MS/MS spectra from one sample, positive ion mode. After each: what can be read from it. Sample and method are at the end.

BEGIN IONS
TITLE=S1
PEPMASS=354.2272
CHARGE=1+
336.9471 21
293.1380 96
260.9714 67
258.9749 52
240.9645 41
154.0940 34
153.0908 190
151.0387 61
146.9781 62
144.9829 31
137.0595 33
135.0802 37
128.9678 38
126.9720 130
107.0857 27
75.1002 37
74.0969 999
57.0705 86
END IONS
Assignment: Ion formula C19H32NO5+; adduct and structure open. Observed at 250 s.
Annotated peaks: m/z 57.0705 C4H9+ | m/z 74.0969 C4H12N+ | m/z 151.0387 C8H7O3+ | m/z 153.0908 C9H13O2+

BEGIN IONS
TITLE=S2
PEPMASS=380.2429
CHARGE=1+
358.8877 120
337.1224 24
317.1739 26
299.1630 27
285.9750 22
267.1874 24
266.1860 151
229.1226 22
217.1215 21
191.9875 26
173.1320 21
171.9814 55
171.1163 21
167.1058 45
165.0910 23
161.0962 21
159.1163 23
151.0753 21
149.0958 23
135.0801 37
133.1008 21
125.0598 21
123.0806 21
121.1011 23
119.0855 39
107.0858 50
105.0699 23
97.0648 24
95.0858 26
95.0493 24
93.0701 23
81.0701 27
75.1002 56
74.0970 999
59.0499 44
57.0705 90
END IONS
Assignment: Ion formula C21H34NO5+; adduct and structure open. Observed at 252 s.
Annotated peaks: m/z 57.0705 C4H9+ | m/z 59.0499 C3H7O+ | m/z 107.0858 C8H11+

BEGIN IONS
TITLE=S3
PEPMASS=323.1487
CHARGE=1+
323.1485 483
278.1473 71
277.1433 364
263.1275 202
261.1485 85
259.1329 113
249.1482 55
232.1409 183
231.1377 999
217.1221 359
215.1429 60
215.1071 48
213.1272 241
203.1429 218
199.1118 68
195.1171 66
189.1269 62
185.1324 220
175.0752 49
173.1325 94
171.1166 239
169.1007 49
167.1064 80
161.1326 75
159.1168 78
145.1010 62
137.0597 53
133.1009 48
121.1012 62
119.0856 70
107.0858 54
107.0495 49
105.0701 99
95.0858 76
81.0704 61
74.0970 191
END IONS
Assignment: C17H23O6+; most likely C17H22O6 as [M+H]+. No structure assigned. Observed at 252 s.
Ranked candidates for C17H22O6 [M+H]+: CC(C)(C)C12CC3OC(=O)C4(CCCC34C13COC(=O)C3O)O2: 0.07 | CC1CCC23C4C(=O)OC2(OC2OC(=O)C4C2(C)C3(C)C)C1O: 0.03 | none of these: 0.90
Annotated peaks: m/z 81.0704 C6H9+ | m/z 95.0858 C7H11+ | m/z 105.0701 C8H9+ | m/z 107.0495 C7H7O+ | m/z 107.0858 C8H11+ | m/z 119.0856 C9H11+ | m/z 137.0597 C8H9O2+ | m/z 145.1010 C11H13+ | m/z 159.1168 C12H15+ | m/z 161.1326 C12H17+ | m/z 167.1064 C10H15O2+ | m/z 169.1007 C13H13+ | m/z 171.1166 C13H15+ | m/z 173.1325 C13H17+ | m/z 175.0752 C11H11O2+ | m/z 185.1324 C14H17+ | m/z 189.1269 C13H17O+ | m/z 195.1171 C15H15+ | m/z 199.1118 C14H15O+ | m/z 203.1429 C14H19O+ | m/z 213.1272 C15H17O+ | m/z 215.1071 C14H15O2+ | m/z 215.1429 C15H19O+ | m/z 217.1221 C14H17O2+ | m/z 231.1377 C15H19O2+ | m/z 249.1482 C15H21O3+ | m/z 259.1329 C16H19O3+ | m/z 261.1485 C16H21O3+ | m/z 263.1275 C15H19O4+ | m/z 277.1433 C16H21O4+ | m/z 323.1485 C17H23O6+ (precursor)

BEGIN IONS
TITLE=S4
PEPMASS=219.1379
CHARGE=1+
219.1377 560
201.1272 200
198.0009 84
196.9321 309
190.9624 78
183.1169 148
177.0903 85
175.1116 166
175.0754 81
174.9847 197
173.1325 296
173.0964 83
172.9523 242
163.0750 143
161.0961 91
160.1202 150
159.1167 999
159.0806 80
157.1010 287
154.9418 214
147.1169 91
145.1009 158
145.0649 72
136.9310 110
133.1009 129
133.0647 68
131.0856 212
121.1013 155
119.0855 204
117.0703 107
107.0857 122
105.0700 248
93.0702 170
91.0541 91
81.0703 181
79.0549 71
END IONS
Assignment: Ion formula C14H19O2+; adduct and structure open. Observed at 252 s.
Annotated peaks: m/z 79.0549 C6H7+ | m/z 81.0703 C6H9+ | m/z 91.0541 C7H7+ | m/z 93.0702 C7H9+ | m/z 105.0700 C8H9+ | m/z 107.0857 C8H11+ | m/z 117.0703 C9H9+ | m/z 119.0855 C9H11+ | m/z 131.0856 C10H11+ | m/z 133.0647 C9H9O+ | m/z 145.0649 C10H9O+ | m/z 145.1009 C11H13+ | m/z 147.1169 C11H15+ | m/z 157.1010 C12H13+ | m/z 159.0806 C11H11O+ | m/z 159.1167 C12H15+ | m/z 161.0961 C11H13O+ | m/z 163.0750 C10H11O2+ | m/z 173.0964 C12H13O+ | m/z 173.1325 C13H17+ | m/z 175.0754 C11H11O2+ | m/z 175.1116 C12H15O+ | m/z 183.1169 C14H15+ | m/z 201.1272 C14H17O+ | m/z 219.1377 C14H19O2+ (precursor)

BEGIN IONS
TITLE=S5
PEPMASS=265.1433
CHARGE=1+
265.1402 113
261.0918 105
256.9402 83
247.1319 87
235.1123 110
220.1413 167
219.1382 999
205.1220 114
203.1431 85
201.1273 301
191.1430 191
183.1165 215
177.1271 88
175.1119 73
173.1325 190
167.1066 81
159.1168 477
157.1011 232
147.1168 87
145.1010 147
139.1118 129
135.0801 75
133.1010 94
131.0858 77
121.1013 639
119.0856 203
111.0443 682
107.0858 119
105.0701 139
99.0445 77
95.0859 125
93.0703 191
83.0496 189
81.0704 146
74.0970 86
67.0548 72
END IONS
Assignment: Ion formula C15H21O4+; adduct and structure open. Observed at 253 s.
Annotated peaks: m/z 67.0548 C5H7+ | m/z 81.0704 C6H9+ | m/z 83.0496 C5H7O+ | m/z 93.0703 C7H9+ | m/z 95.0859 C7H11+ | m/z 99.0445 C5H7O2+ | m/z 105.0701 C8H9+ | m/z 107.0858 C8H11+ | m/z 111.0443 C6H7O2+ | m/z 119.0856 C9H11+ | m/z 131.0858 C10H11+ | m/z 135.0801 C9H11O+ | m/z 139.1118 C9H15O+ | m/z 145.1010 C11H13+ | m/z 147.1168 C11H15+ | m/z 157.1011 C12H13+ | m/z 159.1168 C12H15+ | m/z 167.1066 C10H15O2+ | m/z 173.1325 C13H17+ | m/z 175.1119 C12H15O+ | m/z 177.1271 C12H17O+ | m/z 183.1165 C14H15+ | m/z 191.1430 C13H19O+ | m/z 201.1273 C14H17O+ | m/z 203.1431 C14H19O+ | m/z 205.1220 C13H17O2+ | m/z 219.1382 C14H19O2+

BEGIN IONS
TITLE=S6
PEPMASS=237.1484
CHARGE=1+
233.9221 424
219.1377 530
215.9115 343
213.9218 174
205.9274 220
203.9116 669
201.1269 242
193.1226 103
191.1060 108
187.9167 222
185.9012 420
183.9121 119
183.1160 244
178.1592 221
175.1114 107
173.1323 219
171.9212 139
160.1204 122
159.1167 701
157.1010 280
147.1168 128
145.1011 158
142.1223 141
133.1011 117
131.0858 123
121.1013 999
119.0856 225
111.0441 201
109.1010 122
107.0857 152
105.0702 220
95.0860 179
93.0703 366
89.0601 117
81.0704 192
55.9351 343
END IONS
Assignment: Ion formula C14H21O3+; adduct and structure open. Observed at 254 s.
Annotated peaks: m/z 81.0704 C6H9+ | m/z 93.0703 C7H9+ | m/z 95.0860 C7H11+ | m/z 105.0702 C8H9+ | m/z 107.0857 C8H11+ | m/z 109.1010 C8H13+ | m/z 111.0441 C6H7O2+ | m/z 119.0856 C9H11+ | m/z 131.0858 C10H11+ | m/z 145.1011 C11H13+ | m/z 147.1168 C11H15+ | m/z 157.1010 C12H13+ | m/z 159.1167 C12H15+ | m/z 173.1323 C13H17+ | m/z 175.1114 C12H15O+ | m/z 193.1226 C12H17O2+ | m/z 201.1269 C14H17O+ | m/z 219.1377 C14H19O2+

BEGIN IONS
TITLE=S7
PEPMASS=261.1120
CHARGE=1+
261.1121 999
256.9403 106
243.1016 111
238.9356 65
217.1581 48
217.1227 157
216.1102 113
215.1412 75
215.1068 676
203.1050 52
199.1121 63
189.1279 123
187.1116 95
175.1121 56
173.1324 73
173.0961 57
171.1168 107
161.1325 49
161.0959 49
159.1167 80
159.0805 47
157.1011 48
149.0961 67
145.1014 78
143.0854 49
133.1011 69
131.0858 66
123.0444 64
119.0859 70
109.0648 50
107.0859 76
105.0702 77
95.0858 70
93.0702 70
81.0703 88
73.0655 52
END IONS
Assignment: Ion formula C15H17O4+; adduct and structure open. Observed at 257 s.
Annotated peaks: m/z 73.0655 C4H9O+ | m/z 81.0703 C6H9+ | m/z 93.0702 C7H9+ | m/z 95.0858 C7H11+ | m/z 105.0702 C8H9+ | m/z 107.0859 C8H11+ | m/z 109.0648 C7H9O+ | m/z 119.0859 C9H11+ | m/z 123.0444 C7H7O2+ | m/z 131.0858 C10H11+ | m/z 143.0854 C11H11+ | m/z 145.1014 C11H13+ | m/z 149.0961 C10H13O+ | m/z 157.1011 C12H13+ | m/z 159.0805 C11H11O+ | m/z 159.1167 C12H15+ | m/z 161.0959 C11H13O+ | m/z 161.1325 C12H17+ | m/z 171.1168 C13H15+ | m/z 173.0961 C12H13O+ | m/z 173.1324 C13H17+ | m/z 175.1121 C12H15O+ | m/z 187.1116 C13H15O+ | m/z 189.1279 C13H17O+ | m/z 199.1121 C14H15O+ | m/z 215.1068 C14H15O2+ | m/z 217.1227 C14H17O2+ | m/z 243.1016 C15H15O3+ | m/z 261.1121 C15H17O4+ (precursor)

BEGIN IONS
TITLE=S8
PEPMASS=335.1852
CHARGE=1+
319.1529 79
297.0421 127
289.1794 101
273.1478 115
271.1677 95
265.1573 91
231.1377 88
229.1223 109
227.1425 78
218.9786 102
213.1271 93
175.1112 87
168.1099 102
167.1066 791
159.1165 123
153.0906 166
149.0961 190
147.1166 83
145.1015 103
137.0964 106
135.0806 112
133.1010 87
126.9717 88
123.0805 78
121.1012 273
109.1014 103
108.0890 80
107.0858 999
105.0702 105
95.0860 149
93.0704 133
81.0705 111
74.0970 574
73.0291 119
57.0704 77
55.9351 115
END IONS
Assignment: Ion formula C19H27O5+; adduct and structure open. Observed at 262 s.
Annotated peaks: m/z 57.0704 C4H9+ | m/z 73.0291 C3H5O2+ | m/z 81.0705 C6H9+ | m/z 93.0704 C7H9+ | m/z 95.0860 C7H11+ | m/z 105.0702 C8H9+ | m/z 107.0858 C8H11+ | m/z 109.1014 C8H13+ | m/z 123.0805 C8H11O+ | m/z 135.0806 C9H11O+ | m/z 137.0964 C9H13O+ | m/z 145.1015 C11H13+ | m/z 147.1166 C11H15+ | m/z 149.0961 C10H13O+ | m/z 153.0906 C9H13O2+ | m/z 159.1165 C12H15+ | m/z 167.1066 C10H15O2+ | m/z 175.1112 C12H15O+ | m/z 213.1271 C15H17O+ | m/z 229.1223 C15H17O2+ | m/z 231.1377 C15H19O2+ | m/z 289.1794 C18H25O3+

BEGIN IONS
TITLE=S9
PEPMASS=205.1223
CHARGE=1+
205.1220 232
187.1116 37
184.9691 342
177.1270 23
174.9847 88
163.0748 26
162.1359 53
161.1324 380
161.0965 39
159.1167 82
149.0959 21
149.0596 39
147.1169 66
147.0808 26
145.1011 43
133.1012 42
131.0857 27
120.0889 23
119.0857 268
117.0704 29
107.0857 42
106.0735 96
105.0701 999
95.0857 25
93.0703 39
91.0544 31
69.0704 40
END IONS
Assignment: Ion formula C13H17O2+; adduct and structure open. Observed at 262 s.
Annotated peaks: m/z 105.0701 C8H9+ | m/z 107.0857 C8H11+ | m/z 119.0857 C9H11+ | m/z 145.1011 C11H13+ | m/z 147.1169 C11H15+ | m/z 159.1167 C12H15+ | m/z 161.1324 C12H17+ | m/z 205.1220 C13H17O2+ (precursor)

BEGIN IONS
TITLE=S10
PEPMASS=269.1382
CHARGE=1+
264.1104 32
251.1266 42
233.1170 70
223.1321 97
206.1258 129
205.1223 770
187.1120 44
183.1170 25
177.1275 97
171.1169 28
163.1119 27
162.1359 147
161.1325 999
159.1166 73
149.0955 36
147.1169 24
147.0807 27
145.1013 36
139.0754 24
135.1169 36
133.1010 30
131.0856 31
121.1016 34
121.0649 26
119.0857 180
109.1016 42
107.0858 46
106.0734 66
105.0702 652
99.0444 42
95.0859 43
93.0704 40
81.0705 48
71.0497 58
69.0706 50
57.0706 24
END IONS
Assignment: Ion formula C14H21O5+; adduct and structure open. Observed at 262 s.
Annotated peaks: m/z 69.0706 C5H9+ | m/z 71.0497 C4H7O+ | m/z 81.0705 C6H9+ | m/z 93.0704 C7H9+ | m/z 95.0859 C7H11+ | m/z 99.0444 C5H7O2+ | m/z 105.0702 C8H9+ | m/z 107.0858 C8H11+ | m/z 109.1016 C8H13+ | m/z 119.0857 C9H11+ | m/z 159.1166 C12H15+ | m/z 161.1325 C12H17+ | m/z 177.1275 C12H17O+ | m/z 187.1120 C13H15O+ | m/z 205.1223 C13H17O2+ | m/z 233.1170 C14H17O3+

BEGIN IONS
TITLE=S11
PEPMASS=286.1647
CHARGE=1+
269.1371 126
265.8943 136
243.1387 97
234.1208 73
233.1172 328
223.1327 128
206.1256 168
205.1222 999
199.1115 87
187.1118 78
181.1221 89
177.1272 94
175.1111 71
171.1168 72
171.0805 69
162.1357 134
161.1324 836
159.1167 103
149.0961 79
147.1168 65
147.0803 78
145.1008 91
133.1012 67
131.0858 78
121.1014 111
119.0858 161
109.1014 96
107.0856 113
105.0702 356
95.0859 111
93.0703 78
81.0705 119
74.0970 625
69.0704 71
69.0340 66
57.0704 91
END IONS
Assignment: Ion formula C14H24NO5+; adduct and structure open. Observed at 262 s.
Annotated peaks: m/z 57.0704 C4H9+ | m/z 69.0340 C4H5O+ | m/z 69.0704 C5H9+ | m/z 81.0705 C6H9+ | m/z 93.0703 C7H9+ | m/z 95.0859 C7H11+ | m/z 105.0702 C8H9+ | m/z 107.0856 C8H11+ | m/z 109.1014 C8H13+ | m/z 119.0858 C9H11+ | m/z 131.0858 C10H11+ | m/z 145.1008 C11H13+ | m/z 147.0803 C10H11O+ | m/z 147.1168 C11H15+ | m/z 149.0961 C10H13O+ | m/z 159.1167 C12H15+ | m/z 161.1324 C12H17+ | m/z 171.0805 C12H11O+ | m/z 171.1168 C13H15+ | m/z 175.1111 C12H15O+ | m/z 177.1272 C12H17O+ | m/z 181.1221 C11H17O2+ | m/z 187.1118 C13H15O+ | m/z 205.1222 C13H17O2+ | m/z 223.1327 C13H19O3+ | m/z 233.1172 C14H17O3+

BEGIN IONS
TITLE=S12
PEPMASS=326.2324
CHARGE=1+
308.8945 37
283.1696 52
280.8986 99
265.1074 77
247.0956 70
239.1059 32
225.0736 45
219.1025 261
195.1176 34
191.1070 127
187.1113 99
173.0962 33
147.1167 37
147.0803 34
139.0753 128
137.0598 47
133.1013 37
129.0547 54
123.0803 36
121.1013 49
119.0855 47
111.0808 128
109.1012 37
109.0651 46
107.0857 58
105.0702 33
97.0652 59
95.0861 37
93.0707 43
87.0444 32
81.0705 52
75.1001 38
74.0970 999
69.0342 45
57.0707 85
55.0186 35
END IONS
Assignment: Ion formula C18H32NO4+; adduct and structure open. Observed at 263 s.
Annotated peaks: m/z 57.0707 C4H9+ | m/z 69.0342 C4H5O+ | m/z 74.0970 C4H12N+ | m/z 81.0705 C6H9+ | m/z 93.0707 C7H9+ | m/z 97.0652 C6H9O+ | m/z 107.0857 C8H11+ | m/z 109.0651 C7H9O+ | m/z 111.0808 C7H11O+ | m/z 119.0855 C9H11+ | m/z 129.0547 C6H9O3+ | m/z 137.0598 C8H9O2+ | m/z 139.0753 C8H11O2+

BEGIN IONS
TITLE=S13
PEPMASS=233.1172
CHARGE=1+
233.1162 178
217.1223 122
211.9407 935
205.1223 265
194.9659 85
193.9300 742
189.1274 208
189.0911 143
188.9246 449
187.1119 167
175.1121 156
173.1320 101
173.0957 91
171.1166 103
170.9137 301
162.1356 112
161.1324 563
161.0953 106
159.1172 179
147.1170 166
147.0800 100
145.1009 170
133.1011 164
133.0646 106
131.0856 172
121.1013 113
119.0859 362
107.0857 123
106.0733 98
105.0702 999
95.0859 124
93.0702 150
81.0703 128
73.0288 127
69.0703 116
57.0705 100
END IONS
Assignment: Ion formula C14H17O3+; adduct and structure open. Observed at 265 s.
Annotated peaks: m/z 57.0705 C4H9+ | m/z 69.0703 C5H9+ | m/z 73.0288 C3H5O2+ | m/z 81.0703 C6H9+ | m/z 93.0702 C7H9+ | m/z 95.0859 C7H11+ | m/z 105.0702 C8H9+ | m/z 107.0857 C8H11+ | m/z 119.0859 C9H11+ | m/z 131.0856 C10H11+ | m/z 133.0646 C9H9O+ | m/z 145.1009 C11H13+ | m/z 147.0800 C10H11O+ | m/z 147.1170 C11H15+ | m/z 159.1172 C12H15+ | m/z 161.1324 C12H17+ | m/z 171.1166 C13H15+ | m/z 173.0957 C12H13O+ | m/z 175.1121 C12H15O+ | m/z 187.1119 C13H15O+ | m/z 189.0911 C12H13O2+ | m/z 189.1274 C13H17O+ | m/z 205.1223 C13H17O2+ | m/z 233.1162 C14H17O3+ (precursor)

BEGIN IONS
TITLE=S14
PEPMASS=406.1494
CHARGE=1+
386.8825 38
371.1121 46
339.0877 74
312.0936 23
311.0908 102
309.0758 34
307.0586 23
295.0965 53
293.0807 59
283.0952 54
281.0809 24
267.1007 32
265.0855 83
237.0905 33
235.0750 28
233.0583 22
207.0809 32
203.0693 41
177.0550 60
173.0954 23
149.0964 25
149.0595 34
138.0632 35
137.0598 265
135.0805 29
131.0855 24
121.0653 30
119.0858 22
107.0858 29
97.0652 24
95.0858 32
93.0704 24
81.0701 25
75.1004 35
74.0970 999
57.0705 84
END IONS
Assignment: Ion formula C20H24NO8+; adduct and structure open. Observed at 265 s.
Annotated peaks: m/z 57.0705 C4H9+ | m/z 137.0598 C8H9O2+ | m/z 177.0550 C10H9O3+ | m/z 265.0855 C17H13O3+ | m/z 293.0807 C18H13O4+ | m/z 295.0965 C18H15O4+ | m/z 339.0877 C19H15O6+

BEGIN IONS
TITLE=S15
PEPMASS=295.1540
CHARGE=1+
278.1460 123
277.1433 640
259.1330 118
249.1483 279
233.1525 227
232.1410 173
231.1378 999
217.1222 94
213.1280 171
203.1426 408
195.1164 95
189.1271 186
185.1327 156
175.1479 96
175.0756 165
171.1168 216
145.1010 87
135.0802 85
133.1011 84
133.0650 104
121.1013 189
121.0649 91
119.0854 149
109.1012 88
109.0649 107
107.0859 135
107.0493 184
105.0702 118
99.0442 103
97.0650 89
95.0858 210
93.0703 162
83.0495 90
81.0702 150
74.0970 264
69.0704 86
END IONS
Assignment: Ion formula C16H23O5+; adduct and structure open. This ion alone may not settle the call. Observed at 273 s.
Annotated peaks: m/z 69.0704 C5H9+ | m/z 81.0702 C6H9+ | m/z 83.0495 C5H7O+ | m/z 93.0703 C7H9+ | m/z 95.0858 C7H11+ | m/z 97.0650 C6H9O+ | m/z 99.0442 C5H7O2+ | m/z 105.0702 C8H9+ | m/z 107.0493 C7H7O+ | m/z 107.0859 C8H11+ | m/z 109.0649 C7H9O+ | m/z 109.1012 C8H13+ | m/z 119.0854 C9H11+ | m/z 121.0649 C8H9O+ | m/z 133.0650 C9H9O+ | m/z 135.0802 C9H11O+ | m/z 145.1010 C11H13+ | m/z 171.1168 C13H15+ | m/z 175.0756 C11H11O2+ | m/z 175.1479 C13H19+ | m/z 185.1327 C14H17+ | m/z 189.1271 C13H17O+ | m/z 195.1164 C15H15+ | m/z 203.1426 C14H19O+ | m/z 213.1280 C15H17O+ | m/z 217.1222 C14H17O2+ | m/z 231.1378 C15H19O2+ | m/z 249.1483 C15H21O3+ | m/z 259.1330 C16H19O3+ | m/z 277.1433 C16H21O4+

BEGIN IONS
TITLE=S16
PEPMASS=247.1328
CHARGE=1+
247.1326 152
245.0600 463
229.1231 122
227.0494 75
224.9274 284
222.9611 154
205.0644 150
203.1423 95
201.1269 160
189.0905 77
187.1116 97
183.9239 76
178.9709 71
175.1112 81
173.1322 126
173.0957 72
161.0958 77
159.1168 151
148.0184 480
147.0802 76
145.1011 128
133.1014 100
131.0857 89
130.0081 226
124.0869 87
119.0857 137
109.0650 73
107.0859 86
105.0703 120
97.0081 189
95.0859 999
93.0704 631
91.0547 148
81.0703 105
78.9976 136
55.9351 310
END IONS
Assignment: Ion formula C15H19O3+; adduct and structure open. Observed at 274 s.
Annotated peaks: m/z 81.0703 C6H9+ | m/z 91.0547 C7H7+ | m/z 93.0704 C7H9+ | m/z 95.0859 C7H11+ | m/z 105.0703 C8H9+ | m/z 107.0859 C8H11+ | m/z 109.0650 C7H9O+ | m/z 119.0857 C9H11+ | m/z 131.0857 C10H11+ | m/z 145.1011 C11H13+ | m/z 147.0802 C10H11O+ | m/z 159.1168 C12H15+ | m/z 161.0958 C11H13O+ | m/z 173.0957 C12H13O+ | m/z 173.1322 C13H17+ | m/z 175.1112 C12H15O+ | m/z 187.1116 C13H15O+ | m/z 189.0905 C12H13O2+ | m/z 201.1269 C14H17O+ | m/z 229.1231 C15H17O2+ | m/z 247.1326 C15H19O3+ (precursor)

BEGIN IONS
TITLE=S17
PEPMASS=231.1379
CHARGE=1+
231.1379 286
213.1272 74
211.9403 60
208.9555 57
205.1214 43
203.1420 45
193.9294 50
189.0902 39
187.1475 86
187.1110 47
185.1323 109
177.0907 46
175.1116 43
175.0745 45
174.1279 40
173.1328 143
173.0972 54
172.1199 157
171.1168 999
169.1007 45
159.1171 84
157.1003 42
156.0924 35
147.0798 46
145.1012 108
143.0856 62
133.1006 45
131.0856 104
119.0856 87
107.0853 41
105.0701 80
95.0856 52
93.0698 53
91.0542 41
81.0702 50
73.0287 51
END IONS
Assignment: Ion formula C15H19O2+; adduct and structure open. Observed at 275 s.
Annotated peaks: m/z 73.0287 C3H5O2+ | m/z 81.0702 C6H9+ | m/z 91.0542 C7H7+ | m/z 93.0698 C7H9+ | m/z 95.0856 C7H11+ | m/z 105.0701 C8H9+ | m/z 107.0853 C8H11+ | m/z 119.0856 C9H11+ | m/z 131.0856 C10H11+ | m/z 143.0856 C11H11+ | m/z 145.1012 C11H13+ | m/z 147.0798 C10H11O+ | m/z 159.1171 C12H15+ | m/z 169.1007 C13H13+ | m/z 171.1168 C13H15+ | m/z 173.0972 C12H13O+ | m/z 173.1328 C13H17+ | m/z 175.1116 C12H15O+ | m/z 177.0907 C11H13O2+ | m/z 185.1323 C14H17+ | m/z 213.1272 C15H17O+ | m/z 231.1379 C15H19O2+ (precursor)

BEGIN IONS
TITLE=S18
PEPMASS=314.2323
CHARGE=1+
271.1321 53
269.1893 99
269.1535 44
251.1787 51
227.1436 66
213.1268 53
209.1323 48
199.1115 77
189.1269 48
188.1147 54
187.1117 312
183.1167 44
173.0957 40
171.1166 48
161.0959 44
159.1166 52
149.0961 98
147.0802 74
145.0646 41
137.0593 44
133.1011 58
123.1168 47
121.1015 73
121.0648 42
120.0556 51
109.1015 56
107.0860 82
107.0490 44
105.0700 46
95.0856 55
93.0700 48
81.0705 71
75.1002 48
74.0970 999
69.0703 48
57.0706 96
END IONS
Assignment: Ion formula C17H32NO4+; adduct and structure open. Observed at 282 s.
Annotated peaks: m/z 57.0706 C4H9+ | m/z 69.0703 C5H9+ | m/z 81.0705 C6H9+ | m/z 93.0700 C7H9+ | m/z 95.0856 C7H11+ | m/z 105.0700 C8H9+ | m/z 107.0490 C7H7O+ | m/z 107.0860 C8H11+ | m/z 109.1015 C8H13+ | m/z 121.0648 C8H9O+ | m/z 123.1168 C9H15+ | m/z 137.0593 C8H9O2+ | m/z 145.0646 C10H9O+ | m/z 147.0802 C10H11O+ | m/z 149.0961 C10H13O+ | m/z 159.1166 C12H15+ | m/z 161.0959 C11H13O+ | m/z 171.1166 C13H15+ | m/z 183.1167 C14H15+

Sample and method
Source given for the study: environmental samples
Instrument: Q Exactive HF
Preparation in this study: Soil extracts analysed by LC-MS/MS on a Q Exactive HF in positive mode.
Method: positive mode LC-MS/MS, Q Exactive HF
Setting: forest
Material: forest soil
Study: Tuebingen Forest Soil Meta-Metabolome
Tags: Soil, Meta-Metabolome
